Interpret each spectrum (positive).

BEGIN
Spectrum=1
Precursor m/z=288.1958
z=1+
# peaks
m/z: 288.195 Int.: 1.00 <precursor>
m/z: 270.185 Int.: 0.02
m/z: 228.137 Int.: 0.01
m/z: 214.123 Int.: 0.02
m/z: 200.107 Int.: 0.02
m/z: 187.094 Int.: 0.01
m/z: 186.091 Int.: 0.10 <C12H12NO+>
m/z: 175.062 Int.: 0.02
m/z: 173.081 Int.: 0.02
m/z: 172.075 Int.: 0.10 <C11H10NO+>
m/z: 162.054 Int.: 0.10 <C9H8NO2+>
m/z: 160.071 Int.: 0.05
m/z: 159.068 Int.: 0.48 <C10H9NO+•>
m/z: 158.060 Int.: 0.03 <C10H8NO+>
m/z: 144.044 Int.: 0.05 <C9H6NO+>
m/z: 130.065 Int.: 0.01
END
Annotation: Composition C18H26NO2+; not identified further. Likely class: Quinolines and derivatives. Estimated probability 1.00. Eluted at 367 s.

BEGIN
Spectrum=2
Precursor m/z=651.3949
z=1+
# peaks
m/z: 359.280 Int.: 0.06
m/z: 341.270 Int.: 0.04
m/z: 293.123 Int.: 0.48 <C12H21O8+>
m/z: 275.113 Int.: 0.26 <C12H19O7+>
m/z: 257.102 Int.: 0.18 <C12H17O6+>
m/z: 239.092 Int.: 0.33 <C12H15O5+>
m/z: 213.075 Int.: 0.04 <C10H13O5+>
m/z: 201.076 Int.: 0.11 <C9H13O5+>
m/z: 189.148 Int.: 0.18 <C10H21O3+>
m/z: 183.067 Int.: 0.04
m/z: 172.142 Int.: 0.14
m/z: 171.138 Int.: 0.93 <C10H19O2+>
m/z: 157.050 Int.: 0.06 <C7H9O4+>
m/z: 154.132 Int.: 0.12
m/z: 153.128 Int.: 1.00 <C10H17O+>
m/z: 147.066 Int.: 0.34 <C6H11O4+>
m/z: 135.116 Int.: 0.18 <C10H15+>
m/z: 129.054 Int.: 0.27 <C6H9O3+>
m/z: 113.059 Int.: 0.05 <C6H9O2+>
m/z: 111.044 Int.: 0.16 <C6H7O2+>
m/z: 85.028 Int.: 0.10 <C4H5O2+>
m/z: 83.048 Int.: 0.05 <C5H7O+>
END
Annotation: Ion C32H59O13+, likely [M+H]+ of C32H58O13; structure open. Likely class: Fatty Acyls. Estimated probability 0.99. Eluted at 405 s.
Candidates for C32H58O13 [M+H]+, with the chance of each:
  Rha-Rha-C10-C10, CCCCCCCC(CC(=O)O)OC(=O)CC(CCCCCCC)OC1OC(C)C(O)C(O)C1OC1OC(C)C(O)C(O)C1O: 0.49
  CCCCCCCC(CC(=O)O)OC(=O)CC(CCCCCCC)OC1OC(C)C(O)C(OC2OC(C)C(O)C(O)C2O)C1O: 0.08
  none of these: 0.43

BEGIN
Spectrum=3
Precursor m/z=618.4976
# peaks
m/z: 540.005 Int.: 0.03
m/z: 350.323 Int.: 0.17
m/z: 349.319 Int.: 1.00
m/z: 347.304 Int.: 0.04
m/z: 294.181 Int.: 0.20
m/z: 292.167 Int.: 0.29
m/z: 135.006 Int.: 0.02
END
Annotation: No confident match or formula. Eluted at 370 s.

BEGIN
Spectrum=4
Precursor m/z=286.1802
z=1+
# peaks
m/z: 286.179 Int.: 1.00 <precursor>
m/z: 240.137 Int.: 0.08 <C16H18NO+ (loss of C2H6O)>
m/z: 226.121 Int.: 0.05
m/z: 212.106 Int.: 0.08 <C14H14NO+ (loss of C4H10O)>
m/z: 199.095 Int.: 0.08
m/z: 198.091 Int.: 0.55 <C13H12NO+ (loss of C5H12O)>
m/z: 188.070 Int.: 0.04 <C11H10NO2+ (piece *Cc1c(C)c(O)c2ccccc2[n+]1[O-])>
m/z: 185.081 Int.: 0.11
m/z: 184.075 Int.: 0.40 <C12H10NO+>
m/z: 183.067 Int.: 0.08 <C12H9NO+•>
m/z: 175.061 Int.: 0.05
m/z: 174.054 Int.: 0.06 <C10H8NO2+ (piece *c1c(C)c(O)c2ccccc2[n+]1[O-])>
m/z: 172.075 Int.: 0.11 <C11H10NO+>
m/z: 171.067 Int.: 0.03
m/z: 162.054 Int.: 0.07 <C9H8NO2+>
m/z: 160.074 Int.: 0.08
m/z: 159.067 Int.: 0.21 <C10H9NO+•>
m/z: 158.060 Int.: 0.14 <C10H8NO+>
m/z: 146.059 Int.: 0.05 <C9H8NO+>
m/z: 144.044 Int.: 0.06 <C9H6NO+>
m/z: 132.043 Int.: 0.04 <C8H6NO+>
m/z: 130.065 Int.: 0.02 <C9H8N+>
END
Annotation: [M+H]+ of C18H23NO2; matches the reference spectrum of CCCCCC=CCc1c(C)c(O)c2ccccc2[n+]1[O-]. Eluted at 356 s.

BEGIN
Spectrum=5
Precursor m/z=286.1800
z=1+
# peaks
m/z: 286.180 Int.: 1.00 <precursor>
m/z: 284.331 Int.: 0.29
m/z: 202.086 Int.: 0.05 <C12H12NO2+ (loss of C6H12)>
m/z: 189.076 Int.: 0.03
m/z: 188.070 Int.: 0.12 <C11H10NO2+ (loss of C7H14)>
m/z: 186.055 Int.: 0.61 <C11H8NO2+>
m/z: 175.063 Int.: 0.33 <C10H9NO2+•>
m/z: 147.065 Int.: 0.03
m/z: 146.060 Int.: 0.08 <C9H8NO+>
END
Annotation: Ion C18H24NO2+, likely [M+H]+ of C18H23NO2; structure open. Estimated probability 0.93. Eluted at 401 s.
Candidates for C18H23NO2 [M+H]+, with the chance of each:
  1-hydroxy-2-(non-1-en-1-yl)quinolin-4-one, CCCCCCCC=Cc1cc(=O)c2ccccc2n1O: 0.30
  CCCCCCCC=Cc1[nH]c2ccccc2c(=O)c1O (in silico): 0.12
  none of these: 0.58

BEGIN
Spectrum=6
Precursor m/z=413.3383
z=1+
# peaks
m/z: 413.339 Int.: 0.07 <precursor>
m/z: 395.322 Int.: 0.15
m/z: 378.304 Int.: 0.07
m/z: 359.310 Int.: 0.04
m/z: 263.234 Int.: 0.02
m/z: 158.080 Int.: 0.04
m/z: 141.064 Int.: 0.06
m/z: 133.097 Int.: 0.14 <C5H13N2O2+>
m/z: 122.096 Int.: 0.02
m/z: 115.086 Int.: 1.00 <C5H11N2O+>
m/z: 109.104 Int.: 0.05
m/z: 95.085 Int.: 0.08 <C7H11+>
m/z: 70.064 Int.: 0.23 <C4H8N+>
END
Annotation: Ion C23H45N2O4+, likely [M+H]+ of C23H44N2O4; structure open. Estimated probability 0.93. Eluted at 345 s.

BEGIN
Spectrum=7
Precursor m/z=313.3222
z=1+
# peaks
m/z: 313.323 Int.: 0.16 <precursor>
m/z: 296.295 Int.: 1.00 <C19H38NO+ (loss of NH3)>
m/z: 268.264 Int.: 0.10 <C17H34NO+ (loss of C2H7N)>
m/z: 165.163 Int.: 0.04
m/z: 123.117 Int.: 0.04
m/z: 111.117 Int.: 0.04
m/z: 109.100 Int.: 0.03
m/z: 95.085 Int.: 0.09 <C7H11+>
m/z: 89.104 Int.: 0.04
m/z: 72.080 Int.: 0.16 <C4H10N+>
END
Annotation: Composition C19H41N2O+; not identified further. Estimated probability 1.00. Eluted at 350 s.

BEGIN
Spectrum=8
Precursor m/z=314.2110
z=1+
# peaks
m/z: 314.212 Int.: 1.00 <precursor>
m/z: 296.201 Int.: 0.08 <C20H26NO+ (loss of H2O)>
m/z: 230.118 Int.: 0.02 <C14H16NO2+ (loss of C6H12)>
m/z: 216.102 Int.: 0.08 <C13H14NO2+ (loss of C7H14)>
m/z: 212.107 Int.: 0.05 <C14H14NO+>
m/z: 210.092 Int.: 0.03
m/z: 202.087 Int.: 0.03 <C12H12NO2+>
m/z: 198.092 Int.: 0.06 <C13H12NO+>
m/z: 188.070 Int.: 0.07 <C11H10NO2+>
m/z: 186.091 Int.: 0.06 <C12H12NO+>
m/z: 184.075 Int.: 0.08 <C12H10NO+>
m/z: 183.067 Int.: 0.04
m/z: 175.063 Int.: 0.11 <C10H9NO2+•>
m/z: 174.055 Int.: 0.06 <C10H8NO2+>
m/z: 172.075 Int.: 0.26 <C11H10NO+>
m/z: 162.056 Int.: 0.08 <C9H8NO2+>
m/z: 160.074 Int.: 0.09
m/z: 159.068 Int.: 0.50 <C10H9NO+•>
m/z: 146.061 Int.: 0.04 <C9H8NO+>
m/z: 144.045 Int.: 0.06 <C9H6NO+>
m/z: 132.044 Int.: 0.04 <C8H6NO+>
m/z: 130.065 Int.: 0.02 <C9H8N+>
END
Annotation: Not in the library, but it fragments like a known compound (CCCCCC=CCc1c(C)c(O)c2ccccc2[n+]1[O-]) offset by +28.0313 = +C2H4. So [M+H]+ of C20H27NO2. The formula is firmer than the structure. Eluted at 387 s.

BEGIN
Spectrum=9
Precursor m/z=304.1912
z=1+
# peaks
m/z: 304.190 Int.: 0.63 <precursor>
m/z: 302.174 Int.: 0.03
m/z: 286.178 Int.: 0.03
m/z: 244.134 Int.: 0.02
m/z: 230.119 Int.: 0.04
m/z: 215.089 Int.: 0.04
m/z: 202.086 Int.: 0.18 <C12H12NO2+>
m/z: 200.072 Int.: 0.05
m/z: 188.071 Int.: 0.16 <C11H10NO2+>
m/z: 175.062 Int.: 1.00 <C10H9NO2+•>
m/z: 147.068 Int.: 0.04
m/z: 132.043 Int.: 0.04 <C8H6NO+>
m/z: 93.073 Int.: 0.02
END
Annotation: Composition C18H26NO3+; not identified further. Estimated probability 1.00. Eluted at 392 s.

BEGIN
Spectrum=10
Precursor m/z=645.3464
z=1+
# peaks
m/z: 645.343 Int.: 1.00 <precursor>
m/z: 503.242 Int.: 0.04
m/z: 499.289 Int.: 0.24
m/z: 475.215 Int.: 0.08
m/z: 361.319 Int.: 0.07
m/z: 353.229 Int.: 0.49 <C18H34NaO5+>
m/z: 333.119 Int.: 0.06
m/z: 321.133 Int.: 0.03 <C17H21O6+>
m/z: 315.104 Int.: 0.34 <C12H20NaO8+>
m/z: 258.843 Int.: 0.03
m/z: 183.100 Int.: 0.04
m/z: 135.004 Int.: 0.10 <C5H4NaO3+>
END
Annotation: Ion C30H54NaO13+, likely [M+Na]+ of C30H54O13; structure open. Estimated probability 0.97. Eluted at 368 s.
Candidates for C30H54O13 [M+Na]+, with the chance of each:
  CCCCCCCC(CC(=O)O)OC(=O)CC(CCCCC)OC1OC(C)C(O)C(O)C1OC1OC(C)C(O)C(O)C1O: 0.25
  CCCCCCCC(CC(=O)OC(CCCCC)CC(=O)O)OC1OC(C)C(O)C(O)C1OC1OC(C)C(O)C(O)C1O: 0.12
  none of these: 0.63

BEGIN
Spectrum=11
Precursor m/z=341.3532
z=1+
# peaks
m/z: 341.355 Int.: 0.91 <precursor>
m/z: 324.326 Int.: 0.63 <C21H42NO+ (loss of NH3)>
m/z: 311.082 Int.: 0.06
m/z: 256.268 Int.: 0.17
m/z: 240.232 Int.: 0.13
m/z: 239.237 Int.: 0.13 <C16H31O+>
m/z: 118.973 Int.: 0.05
m/z: 111.119 Int.: 0.06
m/z: 103.125 Int.: 0.18
m/z: 86.096 Int.: 1.00 <C5H12N+>
END
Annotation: C21H44N2O, [M+H]+, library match (level 2). SMILES CCCCCCCCCCCCCCCC(=O)NCCCCCN Chain isomers are possible. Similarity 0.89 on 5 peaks. Eluted at 376 s.

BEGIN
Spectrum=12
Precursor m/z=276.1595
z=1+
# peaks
m/z: 276.159 Int.: 0.30 <precursor>
m/z: 230.118 Int.: 0.02
m/z: 202.086 Int.: 0.13 <C12H12NO2+ (loss of C4H10O)>
m/z: 188.070 Int.: 0.12 <C11H10NO2+ (loss of C5H12O)>
m/z: 176.065 Int.: 0.10
m/z: 175.062 Int.: 1.00 <C10H9NO2+•>
m/z: 174.055 Int.: 0.03
m/z: 147.068 Int.: 0.06
m/z: 146.061 Int.: 0.04
END
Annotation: Ion C16H22NO3+, likely [M+H]+ of C16H21NO3; structure open. Estimated probability 0.98. Eluted at 341 s.
Candidates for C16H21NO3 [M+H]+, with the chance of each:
  CCCCCCCc1c(O)c(O)c2ccccc2[n+]1[O-] (in silico): 0.10
  3-hydroxy-2-(7-hydroxyheptyl)-1H-quinolin-4-one, OCCCCCCCc1nc2ccccc2c(O)c1O (in silico): 0.03
  none of these: 0.87

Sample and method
Species: Pseudomonas aeruginosa
Acquired on: impact HD
Sample metadata: extract: ethyl acetate:methanol 1:1; time: 48 h; medium: dialyzed bovine submaxillary mucin SCFM2 artificial sputum medium; strain: mFLRO1; origin: cystic fibrosis clinical isolate
Project: Pseudomonas aeruginosa Strains in dBSM SCFM2
